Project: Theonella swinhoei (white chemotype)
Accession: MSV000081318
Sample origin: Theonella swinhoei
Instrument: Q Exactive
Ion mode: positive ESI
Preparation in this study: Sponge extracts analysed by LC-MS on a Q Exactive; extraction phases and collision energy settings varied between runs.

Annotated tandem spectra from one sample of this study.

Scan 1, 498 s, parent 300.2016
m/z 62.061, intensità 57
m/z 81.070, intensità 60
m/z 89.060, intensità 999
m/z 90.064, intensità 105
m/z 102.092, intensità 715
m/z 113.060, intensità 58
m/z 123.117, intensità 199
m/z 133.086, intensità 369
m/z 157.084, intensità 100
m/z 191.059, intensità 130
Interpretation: The ion is C12H30NO7+. Estimated probability 1.00.
Assigned peaks: 81.070 = C6H9+; 89.060 = C4H9O2+; 113.060 = C6H9O2+; 123.117 = C9H15+; 133.086 = C6H13O3+

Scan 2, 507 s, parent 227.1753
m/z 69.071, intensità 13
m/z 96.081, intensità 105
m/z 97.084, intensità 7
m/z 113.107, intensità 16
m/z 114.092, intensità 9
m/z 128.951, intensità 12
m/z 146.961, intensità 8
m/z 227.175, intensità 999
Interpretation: The ion is C12H23N2O2+. Estimated probability 0.98.
Assigned peaks: 69.071 = C5H9+; 96.081 = C6H10N+; 113.107 = C6H13N2+; 114.092 = C6H12NO+; 227.175 = C12H23N2O2+ (precursor)

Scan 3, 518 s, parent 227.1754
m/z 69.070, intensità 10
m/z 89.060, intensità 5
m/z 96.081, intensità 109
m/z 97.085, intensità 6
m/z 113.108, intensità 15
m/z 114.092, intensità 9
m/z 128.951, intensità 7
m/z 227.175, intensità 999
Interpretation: The ion is C12H23N2O2+. Estimated probability 0.98.
Assigned peaks: 69.070 = C5H9+; 96.081 = C6H10N+; 113.108 = C6H13N2+; 114.092 = C6H12NO+; 227.175 = C12H23N2O2+ (precursor)

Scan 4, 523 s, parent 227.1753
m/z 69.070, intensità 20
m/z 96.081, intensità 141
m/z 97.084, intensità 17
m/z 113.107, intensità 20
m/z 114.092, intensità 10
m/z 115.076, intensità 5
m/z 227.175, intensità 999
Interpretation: The ion is C12H23N2O2+. Estimated probability 0.97.
Assigned peaks: 69.070 = C5H9+; 96.081 = C6H10N+; 113.107 = C6H13N2+; 114.092 = C6H12NO+; 227.175 = C12H23N2O2+ (precursor)

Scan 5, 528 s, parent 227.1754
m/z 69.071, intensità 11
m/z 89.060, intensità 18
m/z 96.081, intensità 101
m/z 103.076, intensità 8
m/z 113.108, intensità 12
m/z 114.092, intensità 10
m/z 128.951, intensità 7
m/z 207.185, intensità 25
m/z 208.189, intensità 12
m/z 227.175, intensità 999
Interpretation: The ion is C12H23N2O2+. Estimated probability 0.98.
Assigned peaks: 69.071 = C5H9+; 96.081 = C6H10N+; 103.076 = C5H11O2+; 113.108 = C6H13N2+; 114.092 = C6H12NO+; 227.175 = C12H23N2O2+ (precursor)

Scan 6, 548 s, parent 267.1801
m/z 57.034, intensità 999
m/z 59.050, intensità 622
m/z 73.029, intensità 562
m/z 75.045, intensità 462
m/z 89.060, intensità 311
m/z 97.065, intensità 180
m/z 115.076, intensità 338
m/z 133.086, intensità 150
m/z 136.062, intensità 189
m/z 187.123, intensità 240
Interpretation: Ion C12H27O6+, likely [M+H]+ of C12H26O6; structure open. Estimated probability 0.96.
Assigned peaks: 57.034 = C3H5O+; 59.050 = C3H7O+; 73.029 = C3H5O2+; 75.045 = C3H7O2+; 89.060 = C4H9O2+; 97.065 = C6H9O+; 115.076 = C6H11O2+; 133.086 = C6H13O3+
Candidates for C12H26O6 [M+H]+, with the chance of each: 1-[2,3-bis(2-hydroxypropoxy)propoxy]propan-2-ol, CC(O)COCC(COCC(C)O)OCC(C)O (9%); 3-[2,3-bis(3-hydroxypropoxy)propoxy]propan-1-ol, OCCCOCC(COCCCO)OCCCO (6%); not listed (85%)

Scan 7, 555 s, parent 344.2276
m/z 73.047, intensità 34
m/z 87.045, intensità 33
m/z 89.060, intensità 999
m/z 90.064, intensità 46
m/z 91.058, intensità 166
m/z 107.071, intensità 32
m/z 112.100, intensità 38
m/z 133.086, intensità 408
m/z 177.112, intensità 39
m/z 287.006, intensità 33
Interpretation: [M+NH4]+ of C14H30O8: heptaethylene glycol, OCCOCCOCCOCCOCCOCCOCCO. Estimated probability 0.93.
Assigned peaks: 89.060 = C4H9O2+ (*CCOCCO); 133.086 = C6H13O3+ (*CCOCCOCCO)
Candidates for C14H30O8 [M+NH4]+, with the chance of each: heptaethylene glycol, OCCOCCOCCOCCOCCOCCOCCO (93%); not listed (7%)

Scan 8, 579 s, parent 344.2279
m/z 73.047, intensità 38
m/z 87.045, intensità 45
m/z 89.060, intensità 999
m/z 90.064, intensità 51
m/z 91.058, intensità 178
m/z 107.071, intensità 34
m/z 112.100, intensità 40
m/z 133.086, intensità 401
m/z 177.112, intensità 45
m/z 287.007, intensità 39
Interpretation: [M+NH4]+ of C14H30O8: heptaethylene glycol, OCCOCCOCCOCCOCCOCCOCCO. Estimated probability 0.92.
Assigned peaks: 87.045 = C4H7O2+; 89.060 = C4H9O2+ (*CCOCCO); 133.086 = C6H13O3+ (*CCOCCOCCO); 177.112 = C8H17O4+ (*CCOCCOCCOCCO)
Candidates for C14H30O8 [M+NH4]+, with the chance of each: heptaethylene glycol, OCCOCCOCCOCCOCCOCCOCCO (92%); not listed (8%)

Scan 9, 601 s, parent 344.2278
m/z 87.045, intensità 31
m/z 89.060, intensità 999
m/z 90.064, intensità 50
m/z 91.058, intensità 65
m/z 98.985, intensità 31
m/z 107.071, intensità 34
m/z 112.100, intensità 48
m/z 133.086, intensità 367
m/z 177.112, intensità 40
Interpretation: [M+NH4]+ of C14H30O8: heptaethylene glycol, OCCOCCOCCOCCOCCOCCOCCO. Estimated probability 0.93.
Assigned peaks: 89.060 = C4H9O2+ (*CCOCCO); 133.086 = C6H13O3+ (*CCOCCOCCO)
Candidates for C14H30O8 [M+NH4]+, with the chance of each: heptaethylene glycol, OCCOCCOCCOCCOCCOCCOCCO (93%); not listed (7%)

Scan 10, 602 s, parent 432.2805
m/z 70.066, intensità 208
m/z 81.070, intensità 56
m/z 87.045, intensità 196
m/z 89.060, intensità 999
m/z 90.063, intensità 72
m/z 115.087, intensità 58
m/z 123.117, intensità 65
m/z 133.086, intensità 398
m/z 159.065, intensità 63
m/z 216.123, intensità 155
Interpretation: The ion is C18H42NO10+. Estimated probability 0.93.
Assigned peaks: 81.070 = C6H9+; 87.045 = C4H7O2+; 89.060 = C4H9O2+; 123.117 = C9H15+; 133.086 = C6H13O3+; 159.065 = C7H11O4+; 216.123 = C10H18NO4+

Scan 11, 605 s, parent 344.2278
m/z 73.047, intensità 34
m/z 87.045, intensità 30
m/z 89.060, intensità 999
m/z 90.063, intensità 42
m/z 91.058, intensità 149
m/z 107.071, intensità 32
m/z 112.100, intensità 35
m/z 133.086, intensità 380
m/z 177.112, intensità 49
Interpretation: [M+NH4]+ of C14H30O8: heptaethylene glycol, OCCOCCOCCOCCOCCOCCOCCO. Estimated probability 0.93.
Assigned peaks: 89.060 = C4H9O2+ (*CCOCCO); 133.086 = C6H13O3+ (*CCOCCOCCO); 177.112 = C8H17O4+ (*CCOCCOCCOCCO)
Candidates for C14H30O8 [M+NH4]+, with the chance of each: heptaethylene glycol, OCCOCCOCCOCCOCCOCCOCCO (93%); not listed (7%)

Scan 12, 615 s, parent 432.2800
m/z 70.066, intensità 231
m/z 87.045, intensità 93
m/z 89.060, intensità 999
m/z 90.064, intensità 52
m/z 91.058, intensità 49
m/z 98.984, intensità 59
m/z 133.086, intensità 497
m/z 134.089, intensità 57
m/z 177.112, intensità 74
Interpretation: The ion is C18H42NO10+. Estimated probability 1.00.
Assigned peaks: 87.045 = C4H7O2+; 89.060 = C4H9O2+; 133.086 = C6H13O3+; 177.112 = C8H17O4+

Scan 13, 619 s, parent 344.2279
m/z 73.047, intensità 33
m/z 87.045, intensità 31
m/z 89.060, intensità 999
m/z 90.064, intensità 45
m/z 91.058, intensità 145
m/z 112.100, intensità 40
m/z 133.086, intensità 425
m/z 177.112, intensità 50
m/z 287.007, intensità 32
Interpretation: [M+NH4]+ of C14H30O8: heptaethylene glycol, OCCOCCOCCOCCOCCOCCOCCO. Estimated probability 0.92.
Assigned peaks: 89.060 = C4H9O2+ (*CCOCCO); 133.086 = C6H13O3+ (*CCOCCOCCO); 177.112 = C8H17O4+ (*CCOCCOCCOCCO)
Candidates for C14H30O8 [M+NH4]+, with the chance of each: heptaethylene glycol, OCCOCCOCCOCCOCCOCCOCCO (92%); not listed (8%)

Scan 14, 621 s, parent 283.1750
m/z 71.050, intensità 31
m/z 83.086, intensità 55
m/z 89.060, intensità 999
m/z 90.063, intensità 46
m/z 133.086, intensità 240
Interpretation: Formula C12H26O7, ion [M+H]+. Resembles Hexaethylene glycol (OCCOCCOCCOCCOCCOCCO) but not peak for peak; possibly an isomer.
Assigned peaks: 89.060 = C4H9O2+; 133.086 = C6H13O3+

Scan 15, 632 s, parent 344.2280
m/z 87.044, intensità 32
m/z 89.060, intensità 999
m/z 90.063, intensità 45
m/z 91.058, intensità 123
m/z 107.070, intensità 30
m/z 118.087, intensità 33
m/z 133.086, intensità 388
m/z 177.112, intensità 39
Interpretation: [M+NH4]+ of C14H30O8: heptaethylene glycol, OCCOCCOCCOCCOCCOCCOCCO. Class: Organooxygen compounds. Estimated probability 0.93.
Assigned peaks: 89.060 = C4H9O2+ (*CCOCCO); 133.086 = C6H13O3+ (*CCOCCOCCO)
Candidates for C14H30O8 [M+NH4]+, with the chance of each: heptaethylene glycol, OCCOCCOCCOCCOCCOCCOCCO (93%); not listed (7%)

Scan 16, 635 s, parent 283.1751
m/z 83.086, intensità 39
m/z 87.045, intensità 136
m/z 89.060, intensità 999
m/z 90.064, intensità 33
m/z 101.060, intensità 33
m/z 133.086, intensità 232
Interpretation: [M+H]+ of C12H26O7. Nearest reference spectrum Hexaethylene glycol, OCCOCCOCCOCCOCCOCCO; the fit is partial, so an isomer is as likely.
Assigned peaks: 87.045 = C4H7O2+; 89.060 = C4H9O2+; 133.086 = C6H13O3+

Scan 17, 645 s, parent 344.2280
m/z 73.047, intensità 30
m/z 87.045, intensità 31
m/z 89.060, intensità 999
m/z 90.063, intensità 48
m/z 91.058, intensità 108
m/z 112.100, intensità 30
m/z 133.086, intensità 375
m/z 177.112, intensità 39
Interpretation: [M+NH4]+ of C14H30O8: heptaethylene glycol, OCCOCCOCCOCCOCCOCCOCCO. Estimated probability 0.93.
Assigned peaks: 89.060 = C4H9O2+ (*CCOCCO); 133.086 = C6H13O3+ (*CCOCCOCCO)
Candidates for C14H30O8 [M+NH4]+, with the chance of each: heptaethylene glycol, OCCOCCOCCOCCOCCOCCOCCO (93%); not listed (7%)

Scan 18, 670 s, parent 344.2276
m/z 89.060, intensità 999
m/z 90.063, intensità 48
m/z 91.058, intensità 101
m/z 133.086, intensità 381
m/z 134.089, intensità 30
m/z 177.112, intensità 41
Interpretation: heptaethylene glycol, OCCOCCOCCOCCOCCOCCOCCO or a close isomer (C14H30O8, [M+NH4]+). Class: Organooxygen compounds. Estimated probability 0.95.
Assigned peaks: 89.060 = C4H9O2+; 133.086 = C6H13O3+; 177.112 = C8H17O4+
Candidates for C14H30O8 [M+NH4]+, with the chance of each: heptaethylene glycol, OCCOCCOCCOCCOCCOCCOCCO (46%); not listed (54%)

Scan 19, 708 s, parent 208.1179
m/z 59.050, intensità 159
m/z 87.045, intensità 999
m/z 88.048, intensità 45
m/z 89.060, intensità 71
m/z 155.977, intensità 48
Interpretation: Ion C8H18NO5+, likely [M+NH4]+ of C8H14O5; structure open. Estimated probability 0.95.
Assigned peaks: 59.050 = C3H7O+; 87.045 = C4H7O2+; 89.060 = C4H9O2+

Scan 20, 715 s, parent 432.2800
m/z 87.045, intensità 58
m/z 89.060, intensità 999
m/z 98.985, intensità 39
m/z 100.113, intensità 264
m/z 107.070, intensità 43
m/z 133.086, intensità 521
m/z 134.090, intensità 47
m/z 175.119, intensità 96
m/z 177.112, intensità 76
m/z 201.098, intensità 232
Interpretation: The ion is C18H42NO10+. Estimated probability 0.98.
Assigned peaks: 87.045 = C4H7O2+; 89.060 = C4H9O2+; 107.070 = C4H11O3+; 133.086 = C6H13O3+; 177.112 = C8H17O4+

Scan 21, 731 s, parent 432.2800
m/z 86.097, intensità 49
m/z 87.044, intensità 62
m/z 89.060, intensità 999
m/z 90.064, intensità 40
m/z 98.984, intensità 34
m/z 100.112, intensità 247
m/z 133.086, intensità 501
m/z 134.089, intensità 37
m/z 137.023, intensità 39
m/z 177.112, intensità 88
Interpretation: The ion is C18H42NO10+. Estimated probability 1.00.
Assigned peaks: 87.044 = C4H7O2+; 89.060 = C4H9O2+; 133.086 = C6H13O3+; 177.112 = C8H17O4+

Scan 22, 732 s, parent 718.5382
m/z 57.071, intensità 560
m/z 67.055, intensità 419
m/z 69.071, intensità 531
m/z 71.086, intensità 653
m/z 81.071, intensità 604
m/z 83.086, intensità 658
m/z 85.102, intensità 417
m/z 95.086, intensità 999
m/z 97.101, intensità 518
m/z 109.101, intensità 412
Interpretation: The ion is C39H77NO8P+. Estimated probability 1.00.
Assigned peaks: 57.071 = C4H9+; 67.055 = C5H7+; 69.071 = C5H9+; 71.086 = C5H11+; 81.071 = C6H9+; 83.086 = C6H11+; 85.102 = C6H13+; 95.086 = C7H11+; 97.101 = C7H13+; 109.101 = C8H13+

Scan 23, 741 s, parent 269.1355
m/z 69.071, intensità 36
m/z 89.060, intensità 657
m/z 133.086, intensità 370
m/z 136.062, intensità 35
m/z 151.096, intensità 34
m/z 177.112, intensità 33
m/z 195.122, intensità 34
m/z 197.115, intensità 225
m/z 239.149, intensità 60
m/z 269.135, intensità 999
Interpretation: Ion C12H22NaO5+, likely [M+Na]+ of C12H22O5; structure open. Another ion of the same compound would help confirm this. Estimated probability 0.92.
Assigned peaks: 69.071 = C5H9+; 89.060 = C4H9O2+; 133.086 = C6H13O3+; 177.112 = C8H17O4+ (C4H5NaO lost); 195.122 = C8H19O5+ (C4H3Na lost); 197.115 = C9H18NaO3+ (C3H4O2 lost); 269.135 = C12H22NaO5+ (precursor)

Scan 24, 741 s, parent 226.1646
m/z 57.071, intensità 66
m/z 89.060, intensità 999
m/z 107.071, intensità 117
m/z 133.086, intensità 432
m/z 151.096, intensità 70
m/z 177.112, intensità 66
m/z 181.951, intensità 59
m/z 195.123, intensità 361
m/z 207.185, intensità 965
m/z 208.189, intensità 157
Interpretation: Ion C9H24NO5+, likely [M+NH4]+ of C9H20O5; structure open. Estimated probability 0.97.
Assigned peaks: 57.071 = C4H9+; 89.060 = C4H9O2+; 107.071 = C4H11O3+; 133.086 = C6H13O3+ (C3H11NO2 lost); 151.096 = C6H15O4+ (C3H9NO lost); 177.112 = C8H17O4+ (CH7NO lost); 195.123 = C8H19O5+ (CH5N lost)
Candidates for C9H20O5 [M+NH4]+, with the chance of each: COCCOCCOCCOCCO (38%); not listed (62%)

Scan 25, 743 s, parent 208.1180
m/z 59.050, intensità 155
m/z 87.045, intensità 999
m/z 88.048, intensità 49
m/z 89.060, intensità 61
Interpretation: Ion C8H18NO5+, likely [M+NH4]+ of C8H14O5; structure open. Estimated probability 0.96.
Assigned peaks: 59.050 = C3H7O+; 87.045 = C4H7O2+; 89.060 = C4H9O2+

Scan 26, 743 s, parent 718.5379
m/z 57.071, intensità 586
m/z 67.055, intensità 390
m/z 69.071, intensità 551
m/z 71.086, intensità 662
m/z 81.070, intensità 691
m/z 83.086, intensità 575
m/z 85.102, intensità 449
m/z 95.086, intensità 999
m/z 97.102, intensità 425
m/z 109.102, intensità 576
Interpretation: The ion is C39H77NO8P+. Class: Glycerophospholipids. Estimated probability 1.00.
Assigned peaks: 57.071 = C4H9+; 67.055 = C5H7+; 69.071 = C5H9+; 71.086 = C5H11+; 81.070 = C6H9+; 83.086 = C6H11+; 85.102 = C6H13+; 95.086 = C7H11+; 97.102 = C7H13+; 109.102 = C8H13+

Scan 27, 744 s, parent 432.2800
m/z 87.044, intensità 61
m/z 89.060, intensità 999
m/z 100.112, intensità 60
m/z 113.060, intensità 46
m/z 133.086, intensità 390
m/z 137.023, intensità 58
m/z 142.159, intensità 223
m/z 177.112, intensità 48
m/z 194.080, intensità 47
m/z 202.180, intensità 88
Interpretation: The ion is C18H42NO10+. Estimated probability 0.98.
Assigned peaks: 87.044 = C4H7O2+; 89.060 = C4H9O2+; 113.060 = C6H9O2+; 133.086 = C6H13O3+; 137.023 = C7H5O3+; 177.112 = C8H17O4+; 202.180 = C11H24NO2+

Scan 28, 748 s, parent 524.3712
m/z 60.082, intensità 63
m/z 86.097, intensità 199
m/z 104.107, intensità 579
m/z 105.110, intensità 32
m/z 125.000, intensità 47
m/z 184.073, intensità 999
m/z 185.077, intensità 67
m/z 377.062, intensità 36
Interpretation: Level 3: LPC 18:0 | C26H54NO7P | [M+H]+.
Assigned peaks: 60.082 = C3H10N+; 86.097 = C5H12N+; 104.107 = C5H14NO+; 125.000 = C2H6O4P+; 184.073 = C5H15NO4P+

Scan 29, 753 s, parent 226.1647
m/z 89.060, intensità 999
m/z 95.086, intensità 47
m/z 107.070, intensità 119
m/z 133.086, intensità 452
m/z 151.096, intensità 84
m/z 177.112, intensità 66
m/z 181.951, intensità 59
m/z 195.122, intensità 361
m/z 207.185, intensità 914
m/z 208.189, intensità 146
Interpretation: Ion C9H24NO5+, likely [M+NH4]+ of C9H20O5; structure open. Estimated probability 0.98.
Assigned peaks: 89.060 = C4H9O2+; 95.086 = C7H11+; 107.070 = C4H11O3+; 133.086 = C6H13O3+ (C3H11NO2 lost); 151.096 = C6H15O4+ (C3H9NO lost); 177.112 = C8H17O4+ (CH7NO lost); 195.122 = C8H19O5+ (CH5N lost)
Candidates for C9H20O5 [M+NH4]+, with the chance of each: COCCOCCOCCOCCO (38%); not listed (62%)

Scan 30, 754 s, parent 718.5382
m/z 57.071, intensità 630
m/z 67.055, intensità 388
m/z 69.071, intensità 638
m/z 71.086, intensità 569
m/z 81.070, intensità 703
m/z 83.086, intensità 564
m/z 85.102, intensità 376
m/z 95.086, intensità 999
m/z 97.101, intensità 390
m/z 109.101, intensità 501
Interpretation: The ion is C39H77NO8P+. Class: Glycerophospholipids. Estimated probability 1.00.
Assigned peaks: 57.071 = C4H9+; 67.055 = C5H7+; 69.071 = C5H9+; 71.086 = C5H11+; 81.070 = C6H9+; 83.086 = C6H11+; 85.102 = C6H13+; 95.086 = C7H11+; 97.101 = C7H13+; 109.101 = C8H13+

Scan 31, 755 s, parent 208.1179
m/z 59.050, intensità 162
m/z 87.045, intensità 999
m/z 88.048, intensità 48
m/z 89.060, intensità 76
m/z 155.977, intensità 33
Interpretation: Ion C8H18NO5+, likely [M+NH4]+ of C8H14O5; structure open. Estimated probability 0.96.
Assigned peaks: 59.050 = C3H7O+; 87.045 = C4H7O2+; 89.060 = C4H9O2+

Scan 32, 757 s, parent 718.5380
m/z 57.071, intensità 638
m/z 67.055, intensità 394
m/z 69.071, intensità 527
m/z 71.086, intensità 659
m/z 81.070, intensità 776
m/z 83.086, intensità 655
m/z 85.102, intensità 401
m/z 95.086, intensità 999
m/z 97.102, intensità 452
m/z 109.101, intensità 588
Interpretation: The ion is C39H77NO8P+. Class: Glycerophospholipids. Estimated probability 1.00.
Assigned peaks: 57.071 = C4H9+; 67.055 = C5H7+; 69.071 = C5H9+; 71.086 = C5H11+; 81.070 = C6H9+; 83.086 = C6H11+; 85.102 = C6H13+; 95.086 = C7H11+; 97.102 = C7H13+; 109.101 = C8H13+

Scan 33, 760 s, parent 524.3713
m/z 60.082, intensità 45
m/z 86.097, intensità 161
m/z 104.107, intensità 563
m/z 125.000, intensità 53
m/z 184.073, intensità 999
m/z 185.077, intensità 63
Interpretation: lysophosphatidylcholine; LPC 18:0; C26H54NO7P; [M+H]+.
Assigned peaks: 60.082 = C3H10N+; 86.097 = C5H12N+; 104.107 = C5H14NO+; 125.000 = C2H6O4P+; 184.073 = C5H15NO4P+

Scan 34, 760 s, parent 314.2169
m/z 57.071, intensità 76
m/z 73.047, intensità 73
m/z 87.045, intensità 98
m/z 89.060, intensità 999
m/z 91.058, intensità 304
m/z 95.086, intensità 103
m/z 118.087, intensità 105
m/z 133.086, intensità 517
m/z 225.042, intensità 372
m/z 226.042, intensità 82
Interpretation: Ion C13H32NO7+, likely [M+NH4]+ of C13H28O7; structure open. Estimated probability 0.92.
Assigned peaks: 57.071 = C4H9+; 87.045 = C4H7O2+; 89.060 = C4H9O2+; 95.086 = C7H11+; 133.086 = C6H13O3+
Candidates for C13H28O7 [M+NH4]+, with the chance of each: hexaethylene glycol monomethyl ether, COCCOCCOCCOCCOCCOCCO (35%); not listed (65%)

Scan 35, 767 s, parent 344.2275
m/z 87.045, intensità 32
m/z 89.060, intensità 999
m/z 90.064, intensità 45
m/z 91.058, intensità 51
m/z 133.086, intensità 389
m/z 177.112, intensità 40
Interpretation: heptaethylene glycol, OCCOCCOCCOCCOCCOCCOCCO or a close isomer (C14H30O8, [M+NH4]+). Class: Organooxygen compounds. Estimated probability 0.95.
Assigned peaks: 89.060 = C4H9O2+; 133.086 = C6H13O3+
Candidates for C14H30O8 [M+NH4]+, with the chance of each: heptaethylene glycol, OCCOCCOCCOCCOCCOCCOCCO (47%); not listed (53%)

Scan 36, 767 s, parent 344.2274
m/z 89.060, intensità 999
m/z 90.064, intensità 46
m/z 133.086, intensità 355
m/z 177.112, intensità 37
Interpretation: heptaethylene glycol, OCCOCCOCCOCCOCCOCCOCCO or a close isomer (C14H30O8, [M+NH4]+). Class: Organooxygen compounds. Estimated probability 0.96.
Assigned peaks: 89.060 = C4H9O2+; 133.086 = C6H13O3+
Candidates for C14H30O8 [M+NH4]+, with the chance of each: heptaethylene glycol, OCCOCCOCCOCCOCCOCCOCCO (47%); not listed (53%)

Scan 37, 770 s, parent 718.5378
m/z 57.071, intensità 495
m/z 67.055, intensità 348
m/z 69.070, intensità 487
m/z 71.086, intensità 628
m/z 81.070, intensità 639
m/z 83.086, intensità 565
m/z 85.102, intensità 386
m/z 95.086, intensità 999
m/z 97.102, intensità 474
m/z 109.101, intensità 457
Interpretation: The ion is C39H77NO8P+. Estimated probability 1.00.
Assigned peaks: 57.071 = C4H9+; 67.055 = C5H7+; 69.070 = C5H9+; 71.086 = C5H11+; 81.070 = C6H9+; 83.086 = C6H11+; 85.102 = C6H13+; 95.086 = C7H11+; 97.102 = C7H13+; 109.101 = C8H13+

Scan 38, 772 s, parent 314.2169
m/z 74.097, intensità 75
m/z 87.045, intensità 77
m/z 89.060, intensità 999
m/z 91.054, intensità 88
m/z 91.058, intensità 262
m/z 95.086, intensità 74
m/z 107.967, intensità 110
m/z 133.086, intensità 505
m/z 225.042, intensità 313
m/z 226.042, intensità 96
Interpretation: Ion C13H32NO7+, likely [M+NH4]+ of C13H28O7; structure open. Estimated probability 0.92.
Assigned peaks: 87.045 = C4H7O2+; 89.060 = C4H9O2+; 91.054 = C7H7+; 95.086 = C7H11+; 133.086 = C6H13O3+
Candidates for C13H28O7 [M+NH4]+, with the chance of each: hexaethylene glycol monomethyl ether, COCCOCCOCCOCCOCCOCCO (35%); not listed (65%)
